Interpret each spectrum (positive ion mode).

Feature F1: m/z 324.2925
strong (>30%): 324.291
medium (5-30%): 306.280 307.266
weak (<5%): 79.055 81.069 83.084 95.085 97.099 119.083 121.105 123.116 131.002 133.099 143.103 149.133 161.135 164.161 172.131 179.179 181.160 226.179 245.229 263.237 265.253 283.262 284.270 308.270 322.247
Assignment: The ion is C20H38NO2+. Confidence 1.00. Eluted at 383 s.
Annotated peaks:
- 79.055 = C6H7+
- 81.069 = C6H9+
- 83.084 = C6H11+
- 95.085 = C7H11+
- 123.116 = C9H15+
- 149.133 = C11H17+ (C9H21NO2 lost)
- 179.179 = C13H23+ (C7H15NO2 lost)
- 181.160 = C12H21O+ (C8H17NO lost)
- 226.179 = C13H24NO2+ (C7H14 lost)
- 245.229 = C18H29+ (C2H9NO2 lost)
- 263.237 = C18H31O+ (C2H7NO lost)
- 265.253 = C18H33O+ (C2H5NO lost)
- 283.262 = C18H35O2+ (C2H3N lost)
- 306.280 = C20H36NO+ (H2O lost)
- 307.266 = C20H35O2+ (NH3 lost)
- 324.291 = precursor

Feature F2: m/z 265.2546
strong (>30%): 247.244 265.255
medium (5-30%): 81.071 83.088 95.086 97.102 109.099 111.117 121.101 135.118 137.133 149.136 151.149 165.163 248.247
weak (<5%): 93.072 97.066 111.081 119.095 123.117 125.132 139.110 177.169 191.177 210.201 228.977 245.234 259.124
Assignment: The ion is C18H33O+. Confidence 1.00. Eluted at 378 s.
Annotated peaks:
- 81.071 = C6H9+ (C12H24O lost)
- 83.088 = C6H11+ (C12H22O lost)
- 93.072 = C7H9+ (C11H24O lost)
- 95.086 = C7H11+ (C11H22O lost)
- 97.066 = C6H9O+ (C12H24 lost)
- 97.102 = C7H13+ (C11H20O lost)
- 111.081 = C7H11O+ (C11H22 lost)
- 111.117 = C8H15+ (C10H18O lost)
- 121.101 = C9H13+ (C9H20O lost)
- 123.117 = C9H15+ (C9H18O lost)
- 125.132 = C9H17+ (C9H16O lost)
- 135.118 = C10H15+ (C8H18O lost)
- 137.133 = C10H17+ (C8H16O lost)
- 151.149 = C11H19+ (C7H14O lost)
- 165.163 = C12H21+ (C6H12O lost)
- 247.244 = C18H31+ (H2O lost)
- 265.255 = precursor

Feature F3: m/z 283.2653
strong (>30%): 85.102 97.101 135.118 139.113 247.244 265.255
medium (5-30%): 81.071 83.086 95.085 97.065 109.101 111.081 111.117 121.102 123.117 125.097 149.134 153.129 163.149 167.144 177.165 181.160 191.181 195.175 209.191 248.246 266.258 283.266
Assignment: The ion is C18H35O2+. Confidence 1.00. Eluted at 378 s.
Annotated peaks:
- 81.071 = C6H9+
- 83.086 = C6H11+
- 85.102 = C6H13+ (C12H22O2 lost)
- 95.085 = C7H11+ (C11H24O2 lost)
- 97.065 = C6H9O+ (C12H26O lost)
- 97.101 = C7H13+ (C11H22O2 lost)
- 109.101 = C8H13+ (C10H22O2 lost)
- 111.081 = C7H11O+ (C11H24O lost)
- 111.117 = C8H15+ (C10H20O2 lost)
- 121.102 = C9H13+ (C9H22O2 lost)
- 123.117 = C9H15+ (C9H20O2 lost)
- 125.097 = C8H13O+ (C10H22O lost)
- 135.118 = C10H15+ (C8H20O2 lost)
- 139.113 = C9H15O+ (C9H20O lost)
- 149.134 = C11H17+ (C7H18O2 lost)
- 153.129 = C10H17O+ (C8H18O lost)
- 167.144 = C11H19O+ (C7H16O lost)
- 181.160 = C12H21O+ (C6H14O lost)
- 195.175 = C13H23O+ (C5H12O lost)
- 209.191 = C14H25O+ (C4H10O lost)
- 247.244 = C18H31+ (2 H2O lost)
- 265.255 = C18H33O+ (H2O lost)
- 283.266 = precursor

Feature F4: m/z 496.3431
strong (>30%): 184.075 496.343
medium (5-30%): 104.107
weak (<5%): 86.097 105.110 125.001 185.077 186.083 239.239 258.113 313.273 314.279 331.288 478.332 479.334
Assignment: lysophosphatidylcholine; LPC 16:0; C24H50NO7P; [M+H]+. Eluted at 367 s.
Annotated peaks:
- 86.097 = C5H12N+
- 104.107 = C5H14NO+
- 125.001 = C2H6O4P+
- 313.273 = C19H37O3+ (C5H14NO4P lost)
- 478.332 = C24H49NO6P+ (H2O lost)
- 496.343 = precursor

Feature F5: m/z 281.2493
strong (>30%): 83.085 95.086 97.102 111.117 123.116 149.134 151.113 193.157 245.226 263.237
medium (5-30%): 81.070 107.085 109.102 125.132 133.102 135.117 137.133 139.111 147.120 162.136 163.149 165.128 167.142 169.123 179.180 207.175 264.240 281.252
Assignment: The ion is C18H33O2+. Confidence 1.00. Eluted at 360 s.
Annotated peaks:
- 81.070 = C6H9+
- 83.085 = C6H11+ (C12H22O2 lost)
- 95.086 = C7H11+ (C11H22O2 lost)
- 97.102 = C7H13+ (C11H20O2 lost)
- 107.085 = C8H11+ (C10H22O2 lost)
- 109.102 = C8H13+ (C10H20O2 lost)
- 111.117 = C8H15+ (C10H18O2 lost)
- 123.116 = C9H15+ (C9H18O2 lost)
- 125.132 = C9H17+ (C9H16O2 lost)
- 133.102 = C10H13+ (C8H20O2 lost)
- 135.117 = C10H15+ (C8H18O2 lost)
- 137.133 = C10H17+ (C8H16O2 lost)
- 139.111 = C9H15O+ (C9H18O lost)
- 149.134 = C11H17+ (C7H16O2 lost)
- 151.113 = C10H15O+ (C8H18O lost)
- 163.149 = C12H19+ (C6H14O2 lost)
- 165.128 = C11H17O+ (C7H16O lost)
- 167.142 = C11H19O+ (C7H14O lost)
- 169.123 = C10H17O2+ (C8H16 lost)
- 179.180 = C13H23+ (C5H10O2 lost)
- 207.175 = C14H23O+ (C4H10O lost)
- 245.226 = C18H29+ (2 H2O lost)
- 263.237 = C18H31O+ (H2O lost)
- 281.252 = precursor

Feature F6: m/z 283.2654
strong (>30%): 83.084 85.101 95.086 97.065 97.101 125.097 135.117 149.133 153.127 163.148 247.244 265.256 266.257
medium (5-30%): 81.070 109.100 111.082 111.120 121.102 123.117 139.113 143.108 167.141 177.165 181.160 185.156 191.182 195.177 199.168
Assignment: The ion is C18H35O2+. Likely class: Fatty Acyls. Confidence 1.00. Eluted at 377 s.
Annotated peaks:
- 81.070 = C6H9+
- 83.084 = C6H11+
- 85.101 = C6H13+ (C12H22O2 lost)
- 95.086 = C7H11+ (C11H24O2 lost)
- 97.065 = C6H9O+ (C12H26O lost)
- 97.101 = C7H13+ (C11H22O2 lost)
- 109.100 = C8H13+ (C10H22O2 lost)
- 111.082 = C7H11O+ (C11H24O lost)
- 121.102 = C9H13+ (C9H22O2 lost)
- 123.117 = C9H15+ (C9H20O2 lost)
- 125.097 = C8H13O+ (C10H22O lost)
- 135.117 = C10H15+ (C8H20O2 lost)
- 139.113 = C9H15O+ (C9H20O lost)
- 143.108 = C8H15O2+ (C10H20 lost)
- 149.133 = C11H17+ (C7H18O2 lost)
- 153.127 = C10H17O+ (C8H18O lost)
- 181.160 = C12H21O+ (C6H14O lost)
- 185.156 = C11H21O2+ (C7H14 lost)
- 195.177 = C13H23O+ (C5H12O lost)
- 199.168 = C12H23O2+ (C6H12 lost)
- 247.244 = C18H31+ (2 H2O lost)
- 265.256 = C18H33O+ (H2O lost)

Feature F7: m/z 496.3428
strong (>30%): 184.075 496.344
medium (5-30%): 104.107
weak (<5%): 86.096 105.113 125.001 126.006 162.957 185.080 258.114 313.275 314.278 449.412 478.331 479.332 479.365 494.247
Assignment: Level 3: LPC 16:0 | C24H50NO7P | [M+H]+. Eluted at 365 s.
Annotated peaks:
- 86.096 = C5H12N+
- 104.107 = C5H14NO+
- 125.001 = C2H6O4P+
- 313.275 = C19H37O3+ (C5H14NO4P lost)
- 478.331 = C24H49NO6P+ (H2O lost)
- 496.344 = precursor

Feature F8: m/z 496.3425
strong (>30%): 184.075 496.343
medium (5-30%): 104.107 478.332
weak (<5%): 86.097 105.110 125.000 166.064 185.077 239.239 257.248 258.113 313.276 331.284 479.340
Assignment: Lipid: LPC 16:0 (C24H50NO7P, [M+H]+). Eluted at 366 s.
Annotated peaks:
- 104.107 = C5H14NO+
- 125.000 = C2H6O4P+
- 313.276 = C19H37O3+ (C5H14NO4P lost)
- 478.332 = C24H49NO6P+ (H2O lost)
- 496.343 = precursor

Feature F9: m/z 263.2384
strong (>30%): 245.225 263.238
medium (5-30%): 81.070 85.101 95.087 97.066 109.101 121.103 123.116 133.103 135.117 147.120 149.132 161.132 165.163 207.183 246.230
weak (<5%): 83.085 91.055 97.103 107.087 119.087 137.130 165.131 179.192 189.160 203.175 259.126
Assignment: The ion is C18H31O+. Confidence 1.00. Eluted at 358 s.
Annotated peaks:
- 81.070 = C6H9+ (C12H22O lost)
- 83.085 = C6H11+ (C12H20O lost)
- 85.101 = C6H13+ (C12H18O lost)
- 91.055 = C7H7+ (C11H24O lost)
- 95.087 = C7H11+ (C11H20O lost)
- 97.066 = C6H9O+ (C12H22 lost)
- 97.103 = C7H13+ (C11H18O lost)
- 107.087 = C8H11+ (C10H20O lost)
- 109.101 = C8H13+ (C10H18O lost)
- 119.087 = C9H11+ (C9H20O lost)
- 121.103 = C9H13+ (C9H18O lost)
- 123.116 = C9H15+ (C9H16O lost)
- 133.103 = C10H13+ (C8H18O lost)
- 135.117 = C10H15+ (C8H16O lost)
- 149.132 = C11H17+ (C7H14O lost)
- 161.132 = C12H17+ (C6H14O lost)
- 165.163 = C12H21+ (C6H10O lost)
- 245.225 = C18H29+ (H2O lost)
- 263.238 = precursor

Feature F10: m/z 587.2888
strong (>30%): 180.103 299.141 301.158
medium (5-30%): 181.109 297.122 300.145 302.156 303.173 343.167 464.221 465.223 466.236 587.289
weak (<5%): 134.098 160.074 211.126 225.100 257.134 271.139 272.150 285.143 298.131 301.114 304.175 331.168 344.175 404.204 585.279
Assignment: Ion C33H39N4O6+, likely [M+H]+ of C33H38N4O6; structure open. Likely class: Tetrapyrroles and derivatives. Confidence 0.94. Eluted at 365 s.
Possible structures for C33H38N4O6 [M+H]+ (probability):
- C=CC1=C(C)C(=Cc2[nH]c(Cc3[nH]c(CC4NC(=O)C(C)=C4C=C)c(C)c3CCC(=O)O)c(CCC(=O)O)c2C)NC1=O: 0.44
- other: 0.56
Annotated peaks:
- 180.103 = C10H14NO2+
- 298.131 = C14H20NO6+
- 302.156 = C21H20NO+
- 587.289 = precursor

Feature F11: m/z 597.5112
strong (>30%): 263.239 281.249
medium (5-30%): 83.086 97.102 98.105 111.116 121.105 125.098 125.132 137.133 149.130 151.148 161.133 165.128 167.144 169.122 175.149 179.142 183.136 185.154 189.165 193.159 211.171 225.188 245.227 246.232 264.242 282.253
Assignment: The ion is C36H69O6+. Confidence 0.99. Eluted at 358 s.
Annotated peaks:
- 83.086 = C6H11+
- 97.102 = C7H13+
- 111.116 = C8H15+
- 125.098 = C8H13O+
- 125.132 = C9H17+
- 137.133 = C10H17+
- 151.148 = C11H19+
- 161.133 = C12H17+
- 165.128 = C11H17O+
- 167.144 = C11H19O+
- 169.122 = C10H17O2+
- 175.149 = C13H19+
- 179.142 = C12H19O+
- 185.154 = C11H21O2+
- 189.165 = C14H21+
- 193.159 = C13H21O+
- 211.171 = C13H23O2+
- 225.188 = C14H25O2+
- 245.227 = C18H29+
- 263.239 = C18H31O+
- 281.249 = C18H33O2+

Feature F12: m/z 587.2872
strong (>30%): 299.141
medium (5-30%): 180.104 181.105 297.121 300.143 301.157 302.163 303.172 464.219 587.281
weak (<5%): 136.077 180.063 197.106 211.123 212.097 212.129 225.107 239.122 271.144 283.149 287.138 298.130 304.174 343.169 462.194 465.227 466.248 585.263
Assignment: Ion C33H39N4O6+, likely [M+H]+ of C33H38N4O6; structure open. Confidence 0.95. Eluted at 366 s.
Possible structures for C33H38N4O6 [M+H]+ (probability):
- C=CC1=C(C)C(=Cc2[nH]c(Cc3[nH]c(CC4NC(=O)C(C)=C4C=C)c(C)c3CCC(=O)O)c(CCC(=O)O)c2C)NC1=O: 0.44
- other: 0.56
Annotated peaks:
- 180.104 = C10H14NO2+
- 297.121 = C12H17N4O5+
- 299.141 = C17H19N2O3+
- 303.172 = C17H23N2O3+

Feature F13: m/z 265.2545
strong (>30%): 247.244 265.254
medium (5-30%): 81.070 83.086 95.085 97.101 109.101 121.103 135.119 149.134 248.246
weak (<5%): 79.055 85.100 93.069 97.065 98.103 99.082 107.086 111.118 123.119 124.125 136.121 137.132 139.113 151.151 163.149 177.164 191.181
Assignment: The ion is C18H33O+. Confidence 1.00. Eluted at 379 s.
Annotated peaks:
- 79.055 = C6H7+ (C12H26O lost)
- 81.070 = C6H9+ (C12H24O lost)
- 83.086 = C6H11+ (C12H22O lost)
- 85.100 = C6H13+ (C12H20O lost)
- 93.069 = C7H9+ (C11H24O lost)
- 95.085 = C7H11+ (C11H22O lost)
- 97.065 = C6H9O+ (C12H24 lost)
- 97.101 = C7H13+ (C11H20O lost)
- 99.082 = C6H11O+ (C12H22 lost)
- 107.086 = C8H11+ (C10H22O lost)
- 109.101 = C8H13+ (C10H20O lost)
- 111.118 = C8H15+ (C10H18O lost)
- 121.103 = C9H13+ (C9H20O lost)
- 123.119 = C9H15+ (C9H18O lost)
- 135.119 = C10H15+ (C8H18O lost)
- 137.132 = C10H17+ (C8H16O lost)
- 139.113 = C9H15O+ (C9H18 lost)
- 149.134 = C11H17+ (C7H16O lost)
- 163.149 = C12H19+ (C6H14O lost)
- 177.164 = C13H21+ (C5H12O lost)
- 191.181 = C14H23+ (C4H10O lost)
- 247.244 = C18H31+ (H2O lost)
- 265.254 = precursor

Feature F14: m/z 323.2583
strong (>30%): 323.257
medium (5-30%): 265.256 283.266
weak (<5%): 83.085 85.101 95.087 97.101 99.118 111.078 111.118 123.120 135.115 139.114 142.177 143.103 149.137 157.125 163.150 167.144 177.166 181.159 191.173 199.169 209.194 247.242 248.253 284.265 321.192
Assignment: The ion is C20H35O3+. Confidence 0.93. Eluted at 378 s.
Annotated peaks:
- 83.085 = C6H11+
- 85.101 = C6H13+
- 95.087 = C7H11+
- 97.101 = C7H13+
- 99.118 = C7H15+
- 111.118 = C8H15+
- 163.150 = C12H19+ (C8H16O3 lost)
- 167.144 = C11H19O+ (C9H16O2 lost)
- 177.166 = C13H21+ (C7H14O3 lost)
- 181.159 = C12H21O+ (C8H14O2 lost)
- 199.169 = C12H23O2+ (C8H12O lost)
- 247.242 = C18H31+ (C2H4O3 lost)
- 265.256 = C18H33O+ (C2H2O2 lost)
- 323.257 = precursor

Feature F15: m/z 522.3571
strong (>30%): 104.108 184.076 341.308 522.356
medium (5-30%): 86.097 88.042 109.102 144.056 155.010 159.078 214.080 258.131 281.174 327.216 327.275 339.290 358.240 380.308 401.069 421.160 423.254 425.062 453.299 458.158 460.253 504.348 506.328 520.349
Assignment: lysophosphatidylcholine; LPC 18:1; C26H52NO7P; [M+H]+. Eluted at 377 s.
Annotated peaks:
- 86.097 = C5H12N+
- 104.108 = C5H14NO+
- 109.102 = C8H13+
- 155.010 = C3H8O5P+
- 281.174 = C16H25O4+
- 339.290 = C21H39O3+ (C5H14NO4P lost)
- 341.308 = C21H41O3+ (C5H12NO4P lost)
- 358.240 = C15H37NO6P+ (C11H16O lost)
- 423.254 = C20H40O7P+ (C6H13N lost)
- 453.299 = C22H46O7P+ (C4H7N lost)
- 504.348 = C26H51NO6P+ (H2O lost)
- 506.328 = C25H49NO7P+ (CH4 lost)

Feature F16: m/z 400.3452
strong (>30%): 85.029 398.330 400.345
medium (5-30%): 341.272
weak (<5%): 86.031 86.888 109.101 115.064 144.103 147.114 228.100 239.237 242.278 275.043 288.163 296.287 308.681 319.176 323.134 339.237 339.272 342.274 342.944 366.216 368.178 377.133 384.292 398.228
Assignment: [M+H]+ of CAR 16:0, C23H45NO4 (rule-based lipid annotation). Eluted at 368 s.
Annotated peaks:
- 85.029 = C4H5O2+
- 144.103 = C7H14NO2+
- 341.272 = C20H37O4+ (C3H9N lost)
- 400.345 = precursor

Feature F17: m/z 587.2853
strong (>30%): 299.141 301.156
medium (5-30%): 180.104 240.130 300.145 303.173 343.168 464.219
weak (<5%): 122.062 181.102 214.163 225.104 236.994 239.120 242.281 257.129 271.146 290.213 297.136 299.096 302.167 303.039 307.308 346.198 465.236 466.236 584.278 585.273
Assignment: Ion C33H39N4O6+, likely [M+H]+ of C33H38N4O6; structure open. Confidence 0.93. Eluted at 364 s.
Possible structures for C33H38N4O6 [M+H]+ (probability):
- C=CC1=C(C)C(=Cc2[nH]c(Cc3[nH]c(CC4NC(=O)C(C)=C4C=C)c(C)c3CCC(=O)O)c(CCC(=O)O)c2C)NC1=O: 0.30
- other: 0.70
Annotated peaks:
- 180.104 = C10H14NO2+
- 301.156 = C17H21N2O3+
- 302.167 = C20H20N3+

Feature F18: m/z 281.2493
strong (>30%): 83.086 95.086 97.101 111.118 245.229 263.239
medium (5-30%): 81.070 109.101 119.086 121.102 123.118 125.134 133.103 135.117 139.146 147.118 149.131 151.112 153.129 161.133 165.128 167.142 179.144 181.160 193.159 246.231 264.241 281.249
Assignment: The ion is C18H33O2+. Likely class: Fatty Acyls. Confidence 1.00. Eluted at 358 s.
Annotated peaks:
- 81.070 = C6H9+
- 83.086 = C6H11+ (C12H22O2 lost)
- 95.086 = C7H11+ (C11H22O2 lost)
- 97.101 = C7H13+ (C11H20O2 lost)
- 109.101 = C8H13+ (C10H20O2 lost)
- 111.118 = C8H15+ (C10H18O2 lost)
- 119.086 = C9H11+ (C9H22O2 lost)
- 121.102 = C9H13+ (C9H20O2 lost)
- 123.118 = C9H15+ (C9H18O2 lost)
- 125.134 = C9H17+ (C9H16O2 lost)
- 133.103 = C10H13+ (C8H20O2 lost)
- 135.117 = C10H15+ (C8H18O2 lost)
- 147.118 = C11H15+ (C7H18O2 lost)
- 149.131 = C11H17+ (C7H16O2 lost)
- 151.112 = C10H15O+ (C8H18O lost)
- 153.129 = C10H17O+ (C8H16O lost)
- 165.128 = C11H17O+ (C7H16O lost)
- 167.142 = C11H19O+ (C7H14O lost)
- 179.144 = C12H19O+ (C6H14O lost)
- 181.160 = C12H21O+ (C6H12O lost)
- 193.159 = C13H21O+ (C5H12O lost)
- 245.229 = C18H29+ (2 H2O lost)
- 263.239 = C18H31O+ (H2O lost)
- 281.249 = precursor

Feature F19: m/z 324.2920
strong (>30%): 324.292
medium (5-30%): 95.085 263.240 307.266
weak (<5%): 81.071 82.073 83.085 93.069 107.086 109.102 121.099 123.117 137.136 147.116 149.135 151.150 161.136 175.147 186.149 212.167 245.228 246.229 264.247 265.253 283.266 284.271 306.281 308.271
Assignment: Best ion formula, uncertain: C20H38NO2+. Confidence 0.80. Eluted at 382 s.
Annotated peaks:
- 81.071 = C6H9+
- 83.085 = C6H11+
- 93.069 = C7H9+
- 95.085 = C7H11+
- 107.086 = C8H11+
- 109.102 = C8H13+
- 123.117 = C9H15+
- 147.116 = C11H15+ (C9H23NO2 lost)
- 151.150 = C11H19+ (C9H19NO2 lost)
- 175.147 = C13H19+ (C7H19NO2 lost)
- 186.149 = C10H20NO2+ (C10H18 lost)
- 212.167 = C12H22NO2+ (C8H16 lost)
- 245.228 = C18H29+ (C2H9NO2 lost)
- 263.240 = C18H31O+ (C2H7NO lost)
- 265.253 = C18H33O+ (C2H5NO lost)
- 283.266 = C18H35O2+ (C2H3N lost)
- 306.281 = C20H36NO+ (H2O lost)
- 307.266 = C20H35O2+ (NH3 lost)
- 324.292 = precursor

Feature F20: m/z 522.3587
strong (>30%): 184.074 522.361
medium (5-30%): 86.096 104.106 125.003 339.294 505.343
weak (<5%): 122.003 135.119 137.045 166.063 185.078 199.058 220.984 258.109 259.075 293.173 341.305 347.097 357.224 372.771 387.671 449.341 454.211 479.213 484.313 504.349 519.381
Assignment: C26H52NO7P, [M+H]+: LPC 18:1 or an isomer (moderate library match). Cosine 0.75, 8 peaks. Eluted at 382 s.
Annotated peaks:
- 86.096 = C5H12N+
- 104.106 = C5H14NO+
- 166.063 = C5H13NO3P+
- 184.074 = C5H15NO4P+
- 258.109 = C8H21NO6P+
- 504.349 = C26H51NO6P+ (H2O lost)
- 522.361 = precursor

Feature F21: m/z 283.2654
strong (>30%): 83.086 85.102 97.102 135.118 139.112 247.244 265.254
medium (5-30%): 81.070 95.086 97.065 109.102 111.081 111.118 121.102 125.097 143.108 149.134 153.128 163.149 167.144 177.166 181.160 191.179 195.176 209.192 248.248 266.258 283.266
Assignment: The ion is C18H35O2+. Confidence 1.00. Eluted at 379 s.
Annotated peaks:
- 81.070 = C6H9+
- 83.086 = C6H11+
- 85.102 = C6H13+ (C12H22O2 lost)
- 95.086 = C7H11+ (C11H24O2 lost)
- 97.065 = C6H9O+ (C12H26O lost)
- 97.102 = C7H13+ (C11H22O2 lost)
- 109.102 = C8H13+ (C10H22O2 lost)
- 111.081 = C7H11O+ (C11H24O lost)
- 111.118 = C8H15+ (C10H20O2 lost)
- 121.102 = C9H13+ (C9H22O2 lost)
- 125.097 = C8H13O+ (C10H22O lost)
- 135.118 = C10H15+ (C8H20O2 lost)
- 139.112 = C9H15O+ (C9H20O lost)
- 143.108 = C8H15O2+ (C10H20 lost)
- 149.134 = C11H17+ (C7H18O2 lost)
- 153.128 = C10H17O+ (C8H18O lost)
- 167.144 = C11H19O+ (C7H16O lost)
- 181.160 = C12H21O+ (C6H14O lost)
- 195.176 = C13H23O+ (C5H12O lost)
- 209.192 = C14H25O+ (C4H10O lost)
- 247.244 = C18H31+ (2 H2O lost)
- 265.254 = C18H33O+ (H2O lost)
- 283.266 = precursor

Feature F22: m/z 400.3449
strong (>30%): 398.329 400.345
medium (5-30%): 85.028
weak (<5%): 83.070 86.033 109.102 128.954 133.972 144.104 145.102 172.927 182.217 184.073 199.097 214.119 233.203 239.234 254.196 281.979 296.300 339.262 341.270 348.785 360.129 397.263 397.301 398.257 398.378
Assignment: Fragments are those of a acylcarnitine. Mass fits CAR 16:0, C23H45NO4, as [M+H]+. Branching and the place of the chain on the backbone are not determined. Eluted at 369 s.
Annotated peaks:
- 85.028 = C4H5O2+
- 341.270 = C20H37O4+ (C3H9N lost)
- 400.345 = precursor

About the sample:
Organism: Homo sapiens
Acquired on: impact
Study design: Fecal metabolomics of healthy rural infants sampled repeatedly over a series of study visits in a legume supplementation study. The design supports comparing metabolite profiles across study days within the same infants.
Extract: ethanol-water (9:1)
Time: day 2
Method: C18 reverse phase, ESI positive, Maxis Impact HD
Clinical group: healthy
Material: feces
Project: Malawi Legume Study
MassIVE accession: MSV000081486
